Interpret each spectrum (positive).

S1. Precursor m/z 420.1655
93.976  14
137.060  65
200.860  14
220.096  16
222.112  107 C12H16NO3+
240.123  25 C12H18NO4+
248.091  45 C13H14NO4+
266.102  604 C13H16NO5+
284.113  48 C13H18NO6+
402.155  29 C21H24NO7+
420.165  1000 C21H26NO8+ precursor
-> Likely formula C21H25NO8 ([M+H]+, ion C21H26NO8+). It comes off at 169 s.

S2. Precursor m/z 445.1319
154.071  35
185.043  54 C6H10NaO5+
203.052  53 C6H12NaO6+
217.068  288 C7H14NaO6+
233.042  43 C10H10NaO5+
233.078  111 C11H14NaO4+
251.089  653 C11H16NaO5+
265.068  1000 C11H14NaO6+
269.100  184 C11H18NaO6+
283.079  863 C11H16NaO7+
350.699  30
399.126  183 C16H24NaO10+
427.120  298 C17H24NaO11+
445.126  529 C17H26NaO12+ precursor
-> Likely formula C17H26O12 ([M+Na]+, ion C17H26NaO12+). It comes off at 169 s.

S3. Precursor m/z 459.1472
125.021  23
185.042  30
195.027  96 C7H8NaO5+
233.042  153 C10H10NaO5+
247.058  44 C11H12NaO5+
265.068  734 C11H14NaO6+
279.084  872 C12H16NaO6+
297.095  657 C12H18NaO7+
317.714  19
399.126  114 C16H24NaO10+
427.121  564 C17H24NaO11+
459.147  1000 C18H28NaO12+ precursor
-> Likely formula C18H28O12 ([M+Na]+, ion C18H28NaO12+). It comes off at 162 s.

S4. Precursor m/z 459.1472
125.021  18
185.042  65 C6H10NaO5+
195.026  103 C7H8NaO5+
233.042  173 C10H10NaO5+
247.059  23
265.039  29
265.068  804 C11H14NaO6+
279.084  828 C12H16NaO6+
297.094  682 C12H18NaO7+
395.097  28
399.126  88 C16H24NaO10+
427.121  647 C17H24NaO11+
459.147  1000 C18H28NaO12+ precursor
-> Likely formula C18H28O12 ([M+Na]+, ion C18H28NaO12+). It comes off at 161 s.

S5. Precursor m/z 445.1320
185.043  43 C6H10NaO5+
199.058  34
203.052  51 C6H12NaO6+
217.068  261 C7H14NaO6+
233.043  138 C10H10NaO5+
233.078  99 C11H14NaO4+
251.089  720 C11H16NaO5+
253.106  33
265.068  1000 C11H14NaO6+
269.100  134 C11H18NaO6+
283.079  760 C11H16NaO7+
331.010  36
399.127  185 C16H24NaO10+
427.119  257
-> Likely formula C17H26O12 ([M+Na]+, ion C17H26NaO12+). Likely class: Prenol lipids. It comes off at 159 s.

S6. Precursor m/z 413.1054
181.010  45 C6H6NaO5+
185.042  42 C6H10NaO5+
203.053  28 C6H12NaO6+
207.063  94 C9H12NaO4+
233.042  131 C10H10NaO5+
251.052  689 C10H12NaO6+
255.083  127 C10H16NaO6+
369.115  85 C15H22NaO9+
395.093  17
413.104  1000 C16H22NaO11+ precursor
-> Putatively Secologanoside 7-methyl ester (C16H22O11, [M+Na]+): OCC1OC(OC2OC=C(C(=O)O)C(CC(=O)O)C2C=C)C(O)C(O)C1O Stereochemistry is not determined. It comes off at 170 s.

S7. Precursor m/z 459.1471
125.022  20
185.042  58 C6H10NaO5+
195.026  138 C7H8NaO5+
233.042  146 C10H10NaO5+
247.058  28
265.068  626 C11H14NaO6+
279.084  913 C12H16NaO6+
297.094  659 C12H18NaO7+
367.103  25
395.094  23
399.126  110 C16H24NaO10+
413.143  24
427.121  590 C17H24NaO11+
459.147  1000 C18H28NaO12+ precursor
-> Likely formula C18H28O12 ([M+Na]+, ion C18H28NaO12+). Likely class: Prenol lipids. It comes off at 167 s.

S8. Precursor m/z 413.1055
181.011  38 C6H6NaO5+
185.042  40 C6H10NaO5+
203.052  22 C6H12NaO6+
207.063  87 C9H12NaO4+
233.042  130 C10H10NaO5+
251.052  640 C10H12NaO6+
255.084  121 C10H16NaO6+
369.116  75 C15H22NaO9+
413.104  1000 C16H22NaO11+ precursor
-> [M+Na]+ of Secologanoside 7-methyl ester (C16H22O11); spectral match. C=CC1C(OC2OC(CO)C(O)C(O)C2O)OC=C(C(=O)O)C1CC(=O)O A positional isomer or stereoisomer could give the same spectrum. It comes off at 158 s.

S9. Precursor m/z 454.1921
151.039  314 C8H7O3+
156.148  20
165.055  1000 C9H9O3+
179.069  25
193.049  80 C10H9O4+
207.065  77 C11H11O4+
211.060  65 C10H11O5+
225.075  354 C11H13O5+
239.092  90
243.088  24
251.053  95
257.102  26
302.795  23
413.104  291
-> Likely formula C18H28O12 ([M+NH4]+, ion C18H32NO12+). It comes off at 157 s.
Ranked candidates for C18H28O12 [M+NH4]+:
  Alpigenoside, COC(=O)CC1C(C(=O)OC)=COC(OC2OC(CO)C(O)C(O)C2O)C1C(C)O, p=15%
  COC1OC(OC2OC(CO)C(O)C(O)C2O)C2C(=C1OC(C)=O)CC(O)C2(C)O, p=7%
  other, p=78%

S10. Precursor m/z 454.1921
151.039  310 C8H7O3+
165.055  1000 C9H9O3+
193.049  86 C10H9O4+
207.065  85 C11H11O4+
211.061  34
211.857  22
225.076  322 C11H13O5+
239.091  96 C12H15O5+
243.086  23
251.053  76
257.102  35
369.118  27
413.104  239
-> Likely formula C18H28O12 ([M+NH4]+, ion C18H32NO12+). Likely class: Prenol lipids. It comes off at 159 s.
Ranked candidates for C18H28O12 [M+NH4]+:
  Alpigenoside, COC(=O)CC1C(C(=O)OC)=COC(OC2OC(CO)C(O)C(O)C2O)C1C(C)O, p=15%
  COC1OC(OC2OC(CO)C(O)C(O)C2O)C2C(=C1OC(C)=O)CC(O)C2(C)O, p=7%
  other, p=78%

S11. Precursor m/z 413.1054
181.011  29 C6H6NaO5+
185.042  34 C6H10NaO5+
203.053  20 C6H12NaO6+
207.063  80 C9H12NaO4+
233.042  102 C10H10NaO5+
251.052  591 C10H12NaO6+
255.084  102 C10H16NaO6+
369.115  59 C15H22NaO9+
413.105  1000 C16H22NaO11+ precursor
-> Level 2: Secologanoside 7-methyl ester | C16H22O11 | [M+Na]+ | C=CC1C(OC2OC(CO)C(O)C(O)C2O)OC=C(C(=O)O)C1CC(=O)O No standard was run, so an isomer is possible. Class: Prenol lipids. It comes off at 161 s.

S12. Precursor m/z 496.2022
85.029  403 C4H5O2+
97.029  90 C5H5O2+
127.039  175 C6H7O3+
137.060  1000
145.050  329 C6H9O4+
155.070  141 C8H11O3+
163.060  102 C6H11O5+
179.070  77 C10H11O3+
203.070  49 C12H11O3+
245.081  42 C14H13O4+
263.091  92 C14H15O5+
281.102  41
359.063  48
377.073  45
-> Likely formula C20H30O13 ([M+NH4]+, ion C20H34NO13+). Likely class: Organooxygen compounds. It comes off at 164 s.

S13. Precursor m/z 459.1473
125.021  21
185.042  53 C6H10NaO5+
195.026  128 C7H8NaO5+
233.042  153 C10H10NaO5+
247.058  28
265.039  20
265.068  547 C11H14NaO6+
279.084  888 C12H16NaO6+
297.094  603 C12H18NaO7+
395.095  29
399.126  82 C16H24NaO10+
427.121  450 C17H24NaO11+
459.147  1000 C18H28NaO12+ precursor
-> Likely formula C18H28O12 ([M+Na]+, ion C18H28NaO12+). It comes off at 169 s.

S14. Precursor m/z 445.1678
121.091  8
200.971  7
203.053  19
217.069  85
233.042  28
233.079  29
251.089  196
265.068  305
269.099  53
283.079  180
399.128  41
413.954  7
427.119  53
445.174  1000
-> No annotation. It comes off at 159 s.

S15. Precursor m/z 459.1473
177.052  17
185.042  48 C6H10NaO5+
195.027  96 C7H8NaO5+
233.042  172 C10H10NaO5+
247.057  35 C11H12NaO5+
265.068  778 C11H14NaO6+
279.084  784 C12H16NaO6+
297.094  664 C12H18NaO7+
395.094  21
399.126  121 C16H24NaO10+
427.121  615 C17H24NaO11+
459.147  1000 C18H28NaO12+ precursor
-> Likely formula C18H28O12 ([M+Na]+, ion C18H28NaO12+). Likely class: Prenol lipids. It comes off at 160 s.

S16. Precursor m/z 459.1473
185.041  46 C6H10NaO5+
195.026  82 C7H8NaO5+
233.042  175 C10H10NaO5+
247.057  31
265.068  826 C11H14NaO6+
279.084  737 C12H16NaO6+
297.094  628 C12H18NaO7+
395.095  27
399.126  119 C16H24NaO10+
427.121  602 C17H24NaO11+
459.147  1000 C18H28NaO12+ precursor
-> Likely formula C18H28O12 ([M+Na]+, ion C18H28NaO12+). Likely class: Prenol lipids. It comes off at 158 s.

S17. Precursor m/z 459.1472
185.042  71 C6H10NaO5+
195.026  126 C7H8NaO5+
233.042  163 C10H10NaO5+
247.058  27
265.068  629 C11H14NaO6+
279.084  1000 C12H16NaO6+
297.094  641 C12H18NaO7+
395.095  27
399.125  97 C16H24NaO10+
427.121  583 C17H24NaO11+
459.147  964 C18H28NaO12+ precursor
-> Likely formula C18H28O12 ([M+Na]+, ion C18H28NaO12+). It comes off at 168 s.

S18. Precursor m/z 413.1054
181.011  45 C6H6NaO5+
185.042  47 C6H10NaO5+
203.052  21 C6H12NaO6+
207.063  81 C9H12NaO4+
233.042  130 C10H10NaO5+
251.052  648 C10H12NaO6+
255.084  109 C10H16NaO6+
369.115  83 C15H22NaO9+
395.095  14
413.105  1000 C16H22NaO11+ precursor
-> Putatively Secologanoside 7-methyl ester (C16H22O11, [M+Na]+): O(C1OC(CO)C(O)C(O)C1O)C1OC=C(C(=O)O)C(CC(=O)O)C1C=C Regioisomers cannot be ruled out by MS2. It comes off at 160 s.

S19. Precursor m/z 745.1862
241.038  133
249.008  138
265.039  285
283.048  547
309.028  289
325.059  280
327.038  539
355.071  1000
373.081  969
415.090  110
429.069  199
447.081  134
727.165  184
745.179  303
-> No annotation. It comes off at 159 s.

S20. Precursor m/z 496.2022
85.029  460 C4H5O2+
97.029  122 C5H5O2+
127.039  186 C6H7O3+
137.060  1000
145.050  415 C6H9O4+
155.070  177 C8H11O3+
163.060  135 C6H11O5+
179.070  84 C10H11O3+
203.070  44 C12H11O3+
221.081  51 C12H13O4+
263.092  112 C14H15O5+
281.102  47
359.062  72
377.074  82
-> Likely formula C20H30O13 ([M+NH4]+, ion C20H34NO13+). Likely class: Organooxygen compounds. It comes off at 165 s.

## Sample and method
Organism: Olea europaea
Instrument: Orbitrap Fusion
Sample metadata: material: leaf; setting: botanical garden, adult live plants
Project: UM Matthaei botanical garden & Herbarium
